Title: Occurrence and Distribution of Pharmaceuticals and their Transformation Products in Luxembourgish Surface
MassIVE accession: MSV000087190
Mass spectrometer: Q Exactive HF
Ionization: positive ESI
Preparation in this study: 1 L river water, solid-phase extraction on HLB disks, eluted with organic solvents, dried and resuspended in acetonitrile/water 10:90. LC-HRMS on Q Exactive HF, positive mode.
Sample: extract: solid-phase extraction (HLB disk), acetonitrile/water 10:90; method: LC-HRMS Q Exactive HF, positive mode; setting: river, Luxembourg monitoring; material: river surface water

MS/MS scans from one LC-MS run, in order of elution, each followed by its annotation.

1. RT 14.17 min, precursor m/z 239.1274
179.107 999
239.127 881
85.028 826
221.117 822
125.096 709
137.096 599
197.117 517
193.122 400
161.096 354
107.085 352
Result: Ion C13H19O4+, likely [M+H]+ of C13H18O4; structure open. Estimated probability 0.89.
Assigned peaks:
  85.028 = C4H5O2+ loss of C9H14O2
  107.085 = C8H11+ loss of C5H8O4
  125.096 = C8H13O+ loss of C5H6O3
  137.096 = C9H13O+ loss of C4H6O3
  161.096 = C11H13O+ loss of C2H6O3
  179.107 = C11H15O2+ loss of C2H4O2
  193.122 = C12H17O2+ loss of CH2O2
  197.117 = C11H17O3+ loss of C2H2O
  221.117 = C13H17O3+ loss of H2O
  239.127 = C13H19O4+ (precursor)

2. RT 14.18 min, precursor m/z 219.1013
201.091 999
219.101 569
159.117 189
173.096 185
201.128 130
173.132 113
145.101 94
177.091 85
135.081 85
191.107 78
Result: Ion formula C13H15O3+; adduct and structure open. Estimated probability 0.99.
Assigned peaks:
  135.081 = C9H11O+ loss of C4H4O2
  145.101 = C11H13+ loss of C2H2O3
  173.096 = C12H13O+ loss of CH2O2
  177.091 = C11H13O2+ loss of C2H2O
  191.107 = C12H15O2+ loss of CO
  201.091 = C13H13O2+ loss of H2O
  219.101 = C13H15O3+ (precursor)

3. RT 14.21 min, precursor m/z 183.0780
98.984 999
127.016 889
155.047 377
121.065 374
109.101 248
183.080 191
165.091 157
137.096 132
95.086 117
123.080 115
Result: Ion formula C11H12NaO+; adduct and structure open. This ion alone may not settle the call. Estimated probability 0.94.
Assigned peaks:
  95.086 = C7H11+ loss of C4HNaO
  121.065 = C8H9O+ loss of C3H3Na
  123.080 = C8H11O+ loss of C3HNa
  127.016 = C7H4NaO+ loss of C4H8
  155.047 = C9H8NaO+ loss of C2H4
  183.080 = C11H12NaO+ (precursor)

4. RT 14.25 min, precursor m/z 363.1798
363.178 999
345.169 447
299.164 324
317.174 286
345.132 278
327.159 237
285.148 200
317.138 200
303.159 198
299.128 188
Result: No confident match or formula.

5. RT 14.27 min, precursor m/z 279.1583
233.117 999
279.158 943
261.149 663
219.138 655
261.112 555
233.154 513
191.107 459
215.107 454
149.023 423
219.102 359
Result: Ion formula C16H23O4+; adduct and structure open. Estimated probability 1.00.
Assigned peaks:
  149.023 = C8H5O3+ loss of C8H18O
  191.107 = C12H15O2+ loss of C4H8O2
  215.107 = C14H15O2+ loss of C2H8O2
  219.102 = C13H15O3+ loss of C3H8O
  219.138 = C14H19O2+ loss of C2H4O2
  233.117 = C14H17O3+ loss of C2H6O
  233.154 = C15H21O2+ loss of CH2O2
  261.149 = C16H21O3+ loss of H2O
  279.158 = C16H23O4+ (precursor)

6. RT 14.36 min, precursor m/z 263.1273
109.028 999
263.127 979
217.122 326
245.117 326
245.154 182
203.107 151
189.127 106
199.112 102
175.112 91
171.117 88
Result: Ion formula C15H19O4+; adduct and structure open. Estimated probability 1.00.
Assigned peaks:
  109.028 = C6H5O2+ loss of C9H14O2
  171.117 = C13H15+ loss of C2H4O4
  175.112 = C12H15O+ loss of C3H4O3
  189.127 = C13H17O+ loss of C2H2O3
  199.112 = C14H15O+ loss of CH2O2 + H2O
  203.107 = C13H15O2+ loss of C2H4O2
  217.122 = C14H17O2+ loss of CH2O2
  245.117 = C15H17O3+ loss of H2O
  263.127 = C15H19O4+ (precursor)

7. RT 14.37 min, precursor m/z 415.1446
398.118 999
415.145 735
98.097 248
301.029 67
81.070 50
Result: flecainide, O=C(NCC1CCCCN1)c1cc(OCC(F)(F)F)ccc1OCC(F)(F)F; C17H20F6N2O3, [M+H]+. No standard was run. Estimated probability 0.95.
Assigned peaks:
  81.070 = C6H9+
  98.097 = C6H12N+ (*CC1CCCCN1)
  301.029 = C11H7F6O3+ (*C(=O)c1cc(OCC(F)(F)F)ccc1OCC(F)(F)F)
  398.118 = C17H18F6NO3+ loss of NH3
  415.145 = C17H21F6N2O3+ (precursor)
Candidates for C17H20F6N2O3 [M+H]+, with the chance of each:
  flecainide, O=C(NCC1CCCCN1)c1cc(OCC(F)(F)F)ccc1OCC(F)(F)F: 0.95
  other: 0.05

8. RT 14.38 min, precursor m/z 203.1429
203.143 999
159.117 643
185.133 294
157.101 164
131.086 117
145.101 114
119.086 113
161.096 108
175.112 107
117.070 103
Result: Ion formula C14H19O+; adduct and structure open. Estimated probability 1.00.
Assigned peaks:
  117.070 = C9H9+ loss of C5H10O
  119.086 = C9H11+ loss of C5H8O
  131.086 = C10H11+ loss of C4H8O
  145.101 = C11H13+ loss of C3H6O
  157.101 = C12H13+ loss of C2H6O
  159.117 = C12H15+ loss of C2H4O
  161.096 = C11H13O+ loss of C3H6
  175.112 = C12H15O+ loss of C2H4
  185.133 = C14H17+ loss of H2O
  203.143 = C14H19O+ (precursor)

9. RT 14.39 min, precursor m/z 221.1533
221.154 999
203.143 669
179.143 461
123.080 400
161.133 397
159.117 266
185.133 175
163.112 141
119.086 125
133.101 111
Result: Ion formula C14H21O2+; adduct and structure open. Estimated probability 0.99.
Assigned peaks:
  119.086 = C9H11+ loss of C5H10O2
  123.080 = C8H11O+ loss of C6H10O
  133.101 = C10H13+ loss of C4H8O2
  159.117 = C12H15+ loss of C2H6O2
  161.133 = C12H17+ loss of C2H4O2
  163.112 = C11H15O+ loss of C3H6O
  179.143 = C12H19O+ loss of C2H2O
  185.133 = C14H17+ loss of 2 H2O
  203.143 = C14H19O+ loss of H2O
  221.154 = C14H21O2+ (precursor)

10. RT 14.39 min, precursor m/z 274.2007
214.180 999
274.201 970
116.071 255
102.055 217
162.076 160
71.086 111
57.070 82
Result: Ion C14H28NO4+, likely [M+H]+ of C14H27NO4; structure open. Likely class: Carboxylic acids and derivatives. Estimated probability 0.97.
Assigned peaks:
  57.070 = C4H9+
  71.086 = C5H11+
  102.055 = C4H8NO2+ loss of C10H20O2
  116.071 = C5H10NO2+ loss of C9H18O2
  162.076 = C6H12NO4+ loss of C8H16
  214.180 = C12H24NO2+ loss of C2H4O2
  274.201 = C14H28NO4+ (precursor)
Candidates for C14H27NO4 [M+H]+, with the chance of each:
  3-[2-carboxyethyl(octyl)amino]propanoic acid, CCCCCCCCN(CCC(=O)O)CCC(=O)O: 0.36
  3-[2-carboxyethyl(2-ethylhexyl)amino]propanoic acid, CCCCC(CC)CN(CCC(=O)O)CCC(=O)O: 0.18
  other: 0.46

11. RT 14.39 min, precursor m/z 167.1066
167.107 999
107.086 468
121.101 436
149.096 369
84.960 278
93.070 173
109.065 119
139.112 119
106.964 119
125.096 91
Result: Ion formula C10H15O2+; adduct and structure open. Estimated probability 1.00.
Assigned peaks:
  93.070 = C7H9+ loss of C3H6O2
  107.086 = C8H11+ loss of C2H4O2
  109.065 = C7H9O+ loss of C3H6O
  121.101 = C9H13+ loss of CH2O2
  125.096 = C8H13O+ loss of C2H2O
  139.112 = C9H15O+ loss of CO
  149.096 = C10H13O+ loss of H2O
  167.107 = C10H15O2+ (precursor)

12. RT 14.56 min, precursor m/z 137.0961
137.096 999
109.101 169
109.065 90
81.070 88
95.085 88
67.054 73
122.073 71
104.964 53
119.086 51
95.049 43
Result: Ion formula C9H13O+; adduct and structure open. Estimated probability 1.00.
Assigned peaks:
  67.054 = C5H7+ loss of C4H6O
  81.070 = C6H9+ loss of C3H4O
  95.049 = C6H7O+ loss of C3H6
  95.085 = C7H11+ loss of C2H2O
  109.065 = C7H9O+ loss of C2H4
  109.101 = C8H13+ loss of CO
  119.086 = C9H11+ loss of H2O
  122.073 = C8H10O+•
  137.096 = C9H13O+ (precursor)

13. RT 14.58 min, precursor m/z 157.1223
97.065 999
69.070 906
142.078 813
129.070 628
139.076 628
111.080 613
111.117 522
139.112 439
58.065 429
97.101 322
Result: Ion C9H17O2+, likely [M+H]+ of C9H16O2; structure open. Estimated probability 0.96.
Assigned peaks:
  69.070 = C5H9+ loss of C4H8O2
  97.065 = C6H9O+ loss of C3H8O
  97.101 = C7H13+ loss of C2H4O2
  111.080 = C7H11O+ loss of C2H6O
  111.117 = C8H15+ loss of CH2O2
  139.112 = C9H15O+ loss of H2O

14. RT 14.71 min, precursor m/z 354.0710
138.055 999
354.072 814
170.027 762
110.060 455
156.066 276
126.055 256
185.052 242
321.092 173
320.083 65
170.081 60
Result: [M+H]+ of C15H13F2N3O3S. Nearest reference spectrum 4'-O-Demethyl pantoprazole sulfide, COc1c(CSc2nc3ccc(OC(F)F)cc3[nH]2)[nH]ccc1=O; the fit is partial, so an isomer is as likely.
Assigned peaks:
  110.060 = C6H8NO+
  126.055 = C6H8NO2+
  138.055 = C7H8NO2+
  170.027 = C7H8NO2S+ loss of C8H6F2N2O
  185.052 = C8H7F2N2O+ loss of C7H7NO2S
  320.083 = C15H12F2N3O3+ loss of H2S
  321.092 = C15H13F2N3O3+•
  354.072 = C15H14F2N3O3S+ (precursor)

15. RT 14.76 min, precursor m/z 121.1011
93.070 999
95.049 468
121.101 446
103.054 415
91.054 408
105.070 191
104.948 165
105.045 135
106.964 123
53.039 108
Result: Ion formula C9H13+; adduct and structure open. Estimated probability 1.00.
Assigned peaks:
  53.039 = C4H5+ loss of C5H8
  91.054 = C7H7+ loss of C2H6
  93.070 = C7H9+ loss of C2H4
  105.070 = C8H9+ loss of CH4
  121.101 = C9H13+ (precursor)
Candidates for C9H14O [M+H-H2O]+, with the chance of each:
  2-methylocta-3,5,7-trien-2-ol, C=CC=CC=CC(C)(C)O: 0.06
  nona-3,5,7-trien-2-ol, CC=CC=CC=CC(C)O: 0.06
  2,6-dimethylhept-5-en-3-yn-2-ol, CC(C)=CC#CC(C)(C)O: 0.04
  other: 0.84

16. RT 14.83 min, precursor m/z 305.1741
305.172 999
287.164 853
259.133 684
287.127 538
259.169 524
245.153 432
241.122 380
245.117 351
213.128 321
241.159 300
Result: Ion formula C18H25O4+; adduct and structure open. Estimated probability 1.00.
Assigned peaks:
  213.128 = C15H17O+ loss of C3H8O3
  241.122 = C16H17O2+ loss of C2H8O2
  241.159 = C17H21O+ loss of CH2O2 + H2O
  245.117 = C15H17O3+ loss of C3H8O
  245.153 = C16H21O2+ loss of C2H4O2
  259.133 = C16H19O3+ loss of C2H6O
  259.169 = C17H23O2+ loss of CH2O2
  287.164 = C18H23O3+ loss of H2O
  305.172 = C18H25O4+ (precursor)

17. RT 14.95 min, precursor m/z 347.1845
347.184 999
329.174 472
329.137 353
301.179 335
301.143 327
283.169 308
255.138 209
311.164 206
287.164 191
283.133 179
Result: Ion formula C20H27O5+; adduct and structure open. Estimated probability 0.99.
Assigned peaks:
  255.138 = C17H19O2+ loss of C3H8O3
  283.133 = C18H19O3+ loss of C2H8O2
  283.169 = C19H23O2+ loss of CH2O2 + H2O
  287.164 = C18H23O3+ loss of C2H4O2
  301.143 = C18H21O4+ loss of C2H6O
  301.179 = C19H25O3+ loss of CH2O2
  311.164 = C20H23O3+ loss of 2 H2O
  329.174 = C20H25O4+ loss of H2O
  347.184 = C20H27O5+ (precursor)

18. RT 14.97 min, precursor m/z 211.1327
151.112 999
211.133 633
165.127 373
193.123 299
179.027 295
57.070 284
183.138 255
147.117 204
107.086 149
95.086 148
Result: Ion formula C12H19O3+; adduct and structure open. Estimated probability 1.00.
Assigned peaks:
  57.070 = C4H9+ loss of C8H10O3
  95.086 = C7H11+ loss of C5H8O3
  107.086 = C8H11+ loss of C4H8O3
  147.117 = C11H15+ loss of CH2O2 + H2O
  151.112 = C10H15O+ loss of C2H4O2
  165.127 = C11H17O+ loss of CH2O2
  183.138 = C11H19O2+ loss of CO
  193.123 = C12H17O2+ loss of H2O
  211.133 = C12H19O3+ (precursor)

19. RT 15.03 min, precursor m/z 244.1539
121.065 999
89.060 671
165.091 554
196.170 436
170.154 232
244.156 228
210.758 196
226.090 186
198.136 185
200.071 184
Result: Ion formula C12H22NO4+; adduct and structure open. Estimated probability 0.91.
Assigned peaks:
  89.060 = C4H9O2+ loss of C8H13NO2
  121.065 = C8H9O+ loss of C4H13NO3
  165.091 = C10H13O2+ loss of C2H9NO2
  170.154 = C10H20NO+ loss of C2H2O3
  244.156 = C12H22NO4+ (precursor)

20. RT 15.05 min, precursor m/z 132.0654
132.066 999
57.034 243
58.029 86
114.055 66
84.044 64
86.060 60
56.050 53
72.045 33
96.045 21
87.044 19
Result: Ion C5H10NO3+, likely [M+H]+ of C5H9NO3; structure open. Estimated probability 0.71.
Assigned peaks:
  56.050 = C3H6N+ loss of C2H4O3
  57.034 = C3H5O+ loss of C2H5NO2
  58.029 = C2H4NO+ loss of C3H6O2
  72.045 = C3H6NO+ loss of C2H4O2
  84.044 = C4H6NO+ loss of CH4O2
  86.060 = C4H8NO+ loss of CH2O2
  87.044 = C4H7O2+ loss of CH3NO
  96.045 = C5H6NO+ loss of 2 H2O
  114.055 = C5H8NO2+ loss of H2O
  132.066 = C5H10NO3+ (precursor)

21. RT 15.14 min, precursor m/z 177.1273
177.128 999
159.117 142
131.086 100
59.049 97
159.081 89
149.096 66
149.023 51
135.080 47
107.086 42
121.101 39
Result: Ion formula C12H17O+; adduct and structure open. Estimated probability 1.00.
Assigned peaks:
  59.049 = C3H7O+ loss of C9H10
  107.086 = C8H11+ loss of C4H6O
  121.101 = C9H13+ loss of C3H4O
  131.086 = C10H11+ loss of C2H6O
  135.080 = C9H11O+ loss of C3H6
  149.096 = C10H13O+ loss of C2H4
  159.117 = C12H15+ loss of H2O
  177.128 = C12H17O+ (precursor)

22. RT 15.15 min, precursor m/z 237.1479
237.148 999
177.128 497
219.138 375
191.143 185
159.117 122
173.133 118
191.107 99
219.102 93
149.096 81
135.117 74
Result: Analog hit: Terrecyclic Acid | C=C1C(=O)CC2C3CCC(C(=O)O)C12CC3(C)C | [M+H]+ | delta -12.0000 | -C. That gives C14H20O3 ([M+H]+). The formula is firmer than the structure.
Assigned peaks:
  135.117 = C10H15+ loss of C4H6O3
  149.096 = C10H13O+ loss of C4H8O2
  159.117 = C12H15+ loss of C2H6O3
  173.133 = C13H17+ loss of CH2O2 + H2O
  177.128 = C12H17O+ loss of C2H4O2
  191.143 = C13H19O+ loss of CH2O2
  219.138 = C14H19O2+ loss of H2O
  237.148 = C14H21O3+ (precursor)

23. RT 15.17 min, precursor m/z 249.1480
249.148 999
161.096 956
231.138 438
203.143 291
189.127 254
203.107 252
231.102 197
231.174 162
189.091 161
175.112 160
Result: Ion C15H21O3+, likely [M+H]+ of C15H20O3; structure open. Estimated probability 0.93.
Assigned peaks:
  161.096 = C11H13O+ loss of C4H8O2
  175.112 = C12H15O+ loss of C3H6O2
  189.091 = C12H13O2+ loss of C3H8O
  189.127 = C13H17O+ loss of C2H4O2
  203.107 = C13H15O2+ loss of C2H6O
  203.143 = C14H19O+ loss of CH2O2
  231.138 = C15H19O2+ loss of H2O
  249.148 = C15H21O3+ (precursor)

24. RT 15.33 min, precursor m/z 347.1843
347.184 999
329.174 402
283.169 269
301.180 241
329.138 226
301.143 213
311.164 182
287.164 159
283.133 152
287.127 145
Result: Ion formula C20H27O5+; adduct and structure open. Estimated probability 0.99.
Assigned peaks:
  283.133 = C18H19O3+ loss of C2H8O2
  283.169 = C19H23O2+ loss of CH2O2 + H2O
  287.127 = C17H19O4+ loss of C3H8O
  287.164 = C18H23O3+ loss of C2H4O2
  301.143 = C18H21O4+ loss of C2H6O
  301.180 = C19H25O3+ loss of CH2O2
  311.164 = C20H23O3+ loss of 2 H2O
  329.174 = C20H25O4+ loss of H2O
  347.184 = C20H27O5+ (precursor)

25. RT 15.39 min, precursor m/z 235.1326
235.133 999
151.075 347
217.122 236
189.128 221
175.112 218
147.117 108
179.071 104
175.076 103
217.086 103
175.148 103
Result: Ion formula C14H19O3+; adduct and structure open. Estimated probability 1.00.
Assigned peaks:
  147.117 = C11H15+ loss of C3H4O3
  151.075 = C9H11O2+ loss of C5H8O
  175.076 = C11H11O2+ loss of C3H8O
  175.112 = C12H15O+ loss of C2H4O2
  179.071 = C10H11O3+ loss of C4H8
  189.128 = C13H17O+ loss of CH2O2
  217.122 = C14H17O2+ loss of H2O
  235.133 = C14H19O3+ (precursor)

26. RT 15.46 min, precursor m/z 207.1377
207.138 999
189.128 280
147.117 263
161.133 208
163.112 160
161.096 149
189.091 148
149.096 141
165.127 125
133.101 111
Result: Ion formula C13H19O2+; adduct and structure open. Estimated probability 1.00.
Assigned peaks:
  133.101 = C10H13+ loss of C3H6O2
  147.117 = C11H15+ loss of C2H4O2
  149.096 = C10H13O+ loss of C3H6O
  161.096 = C11H13O+ loss of C2H6O
  161.133 = C12H17+ loss of CH2O2
  163.112 = C11H15O+ loss of C2H4O
  165.127 = C11H17O+ loss of C2H2O
  189.128 = C13H17O+ loss of H2O
  207.138 = C13H19O2+ (precursor)

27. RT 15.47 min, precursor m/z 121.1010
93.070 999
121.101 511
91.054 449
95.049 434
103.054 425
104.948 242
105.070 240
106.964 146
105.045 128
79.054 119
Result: Ion formula C9H13+; adduct and structure open. Estimated probability 1.00.
Assigned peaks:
  79.054 = C6H7+ loss of C3H6
  91.054 = C7H7+ loss of C2H6
  93.070 = C7H9+ loss of C2H4
  105.070 = C8H9+ loss of CH4
  121.101 = C9H13+ (precursor)
Candidates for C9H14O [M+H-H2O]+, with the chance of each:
  2-methylocta-3,5,7-trien-2-ol, C=CC=CC=CC(C)(C)O: 0.06
  nona-3,5,7-trien-2-ol, CC=CC=CC=CC(C)O: 0.06
  2,6-dimethylhept-5-en-3-yn-2-ol, CC(C)=CC#CC(C)(C)O: 0.04
  other: 0.84

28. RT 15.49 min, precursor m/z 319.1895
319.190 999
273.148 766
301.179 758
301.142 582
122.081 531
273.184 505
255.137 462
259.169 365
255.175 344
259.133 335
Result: Ion formula C19H27O4+; adduct and structure open. Estimated probability 1.00.
Assigned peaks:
  255.137 = C17H19O2+ loss of C2H8O2
  255.175 = C18H23O+ loss of CH2O2 + H2O
  259.133 = C16H19O3+ loss of C3H8O
  259.169 = C17H23O2+ loss of C2H4O2
  273.148 = C17H21O3+ loss of C2H6O
  273.184 = C18H25O2+ loss of CH2O2
  301.179 = C19H25O3+ loss of H2O
  319.190 = C19H27O4+ (precursor)

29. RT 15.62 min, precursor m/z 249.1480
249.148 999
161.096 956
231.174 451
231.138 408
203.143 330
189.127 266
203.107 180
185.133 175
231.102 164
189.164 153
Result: Ion C15H21O3+, likely [M+H]+ of C15H20O3; structure open. Likely class: Prenol lipids. Estimated probability 0.94.
Assigned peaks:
  161.096 = C11H13O+ loss of C4H8O2
  185.133 = C14H17+ loss of CH2O2 + H2O
  189.127 = C13H17O+ loss of C2H4O2
  203.107 = C13H15O2+ loss of C2H6O
  203.143 = C14H19O+ loss of CH2O2
  231.138 = C15H19O2+ loss of H2O
  249.148 = C15H21O3+ (precursor)

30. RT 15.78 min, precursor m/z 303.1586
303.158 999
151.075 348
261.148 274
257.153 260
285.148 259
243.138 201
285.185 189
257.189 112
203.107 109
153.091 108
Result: Best ion formula, uncertain: C18H23O4+. Estimated probability 0.76.
Assigned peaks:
  151.075 = C9H11O2+ loss of C9H12O2
  153.091 = C9H13O2+ loss of C9H10O2
  203.107 = C13H15O2+ loss of C5H8O2
  243.138 = C16H19O2+ loss of C2H4O2
  257.153 = C17H21O2+ loss of CH2O2
  261.148 = C16H21O3+ loss of C2H2O
  285.148 = C18H21O3+ loss of H2O
  303.158 = C18H23O4+ (precursor)

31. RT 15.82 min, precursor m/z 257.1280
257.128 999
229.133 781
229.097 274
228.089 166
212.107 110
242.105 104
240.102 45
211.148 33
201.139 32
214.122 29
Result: Ion formula C15H17N2O2+; adduct and structure open. Estimated probability 1.00.
Assigned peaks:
  201.139 = C13H17N2+ loss of C2O2
  212.107 = C14H14NO+ loss of CH3NO
  228.089 = C13H12N2O2+•
  229.097 = C13H13N2O2+ loss of C2H4
  229.133 = C14H17N2O+ loss of CO
  240.102 = C15H14NO2+ loss of NH3
  242.105 = C14H14N2O2+•
  257.128 = C15H17N2O2+ (precursor)

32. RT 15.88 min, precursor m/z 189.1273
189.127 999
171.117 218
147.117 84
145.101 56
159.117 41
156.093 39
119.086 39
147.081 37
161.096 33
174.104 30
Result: Ion formula C13H17O+; adduct and structure open. Estimated probability 1.00.
Assigned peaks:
  119.086 = C9H11+ loss of C4H6O
  145.101 = C11H13+ loss of C2H4O
  147.081 = C10H11O+ loss of C3H6
  147.117 = C11H15+ loss of C2H2O
  156.093 = C12H12+•
  159.117 = C12H15+ loss of CH2O
  161.096 = C11H13O+ loss of C2H4
  171.117 = C13H15+ loss of H2O
  174.104 = C12H14O+•
  189.127 = C13H17O+ (precursor)

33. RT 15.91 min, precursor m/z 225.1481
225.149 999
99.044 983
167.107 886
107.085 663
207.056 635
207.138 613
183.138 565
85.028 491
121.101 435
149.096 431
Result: Ion formula C13H21O3+; adduct and structure open. Estimated probability 0.99.
Assigned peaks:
  85.028 = C4H5O2+ loss of C9H16O
  99.044 = C5H7O2+ loss of C8H14O
  107.085 = C8H11+ loss of C5H10O3
  121.101 = C9H13+ loss of C4H8O3
  149.096 = C10H13O+ loss of C3H8O2
  167.107 = C10H15O2+ loss of C3H6O
  183.138 = C11H19O2+ loss of C2H2O
  207.138 = C13H19O2+ loss of H2O
  225.149 = C13H21O3+ (precursor)

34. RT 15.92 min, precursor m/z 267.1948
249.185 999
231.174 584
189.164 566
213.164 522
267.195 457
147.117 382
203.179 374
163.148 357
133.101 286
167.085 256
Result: Ion formula C16H27O3+; adduct and structure open. Estimated probability 1.00.
Assigned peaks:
  133.101 = C10H13+ loss of C6H14O3
  147.117 = C11H15+ loss of C5H12O3
  163.148 = C12H19+ loss of C4H8O3
  189.164 = C14H21+ loss of C2H6O3
  203.179 = C15H23+ loss of CH2O2 + H2O
  213.164 = C16H21+ loss of 3 H2O
  231.174 = C16H23O+ loss of 2 H2O
  249.185 = C16H25O2+ loss of H2O
  267.195 = C16H27O3+ (precursor)

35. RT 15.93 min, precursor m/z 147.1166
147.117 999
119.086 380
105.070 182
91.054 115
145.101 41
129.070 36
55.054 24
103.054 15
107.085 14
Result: Ion formula C11H15+; adduct and structure open. Estimated probability 1.00.
Assigned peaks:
  55.054 = C4H7+ loss of C7H8
  91.054 = C7H7+ loss of C4H8
  105.070 = C8H9+ loss of C3H6
  119.086 = C9H11+ loss of C2H4
  147.117 = C11H15+ (precursor)

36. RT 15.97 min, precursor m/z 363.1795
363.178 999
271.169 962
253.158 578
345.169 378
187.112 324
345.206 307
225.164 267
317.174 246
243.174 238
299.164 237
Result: No confident match or formula.

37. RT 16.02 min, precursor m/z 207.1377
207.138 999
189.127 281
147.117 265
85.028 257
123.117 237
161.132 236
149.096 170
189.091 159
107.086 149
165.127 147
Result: Ion formula C13H19O2+; adduct and structure open. Estimated probability 1.00.
Assigned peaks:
  85.028 = C4H5O2+ loss of C9H14
  107.086 = C8H11+ loss of C5H8O2
  123.117 = C9H15+ loss of C4H4O2
  147.117 = C11H15+ loss of C2H4O2
  149.096 = C10H13O+ loss of C3H6O
  161.132 = C12H17+ loss of CH2O2
  165.127 = C11H17O+ loss of C2H2O
  189.127 = C13H17O+ loss of H2O
  207.138 = C13H19O2+ (precursor)

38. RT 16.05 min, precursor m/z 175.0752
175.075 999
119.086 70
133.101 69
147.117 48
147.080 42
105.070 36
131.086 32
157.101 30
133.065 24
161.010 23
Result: Ion formula C11H11O2+; adduct and structure open. Estimated probability 0.99.
Assigned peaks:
  105.070 = C8H9+ loss of C3H2O2
  119.086 = C9H11+ loss of C2O2
  131.086 = C10H11+ loss of CO2
  133.065 = C9H9O+ loss of C2H2O
  147.080 = C10H11O+ loss of CO
  175.075 = C11H11O2+ (precursor)
